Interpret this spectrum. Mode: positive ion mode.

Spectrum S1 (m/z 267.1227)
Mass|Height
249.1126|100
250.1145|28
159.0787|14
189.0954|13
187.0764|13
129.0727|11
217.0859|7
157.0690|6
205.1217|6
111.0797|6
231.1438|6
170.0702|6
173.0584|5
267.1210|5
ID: The ion is C14H19O5+. Confidence 0.90. Elutes at 2.8 min.
Fragment ions: 267.1210 precursor | 249.1126 C14H17O4+ (loss of H2O) | 217.0859 C13H13O3+ (loss of CH6O2) | 205.1217 C13H17O2+ (loss of CH2O3) | 187.0764 C12H11O2+ (loss of C2H8O3) | 173.0584 C11H9O2+ (loss of C3H10O3) | 159.0787 C11H11O+ | 111.0797 C7H11O+
Possible structures for C14H18O5 [M+H]+ (probability): 3-methoxyl-botryosphaerone D, CCc1c(OC)cc2c(c1O)C(=O)CC(OC)C2O 0.10 | COc1cc2c(c(O)c1C(C)OC)C(=O)CCC2O 0.06 | other 0.84

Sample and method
Organism or sample type: Homo sapiens
Mass spectrometer: maXis
This injection: method: maXis Impact, ESI positive; extract: ethanol-water (1:1); time: 4 months after first collection (Time2); material: phone surface swab
Study: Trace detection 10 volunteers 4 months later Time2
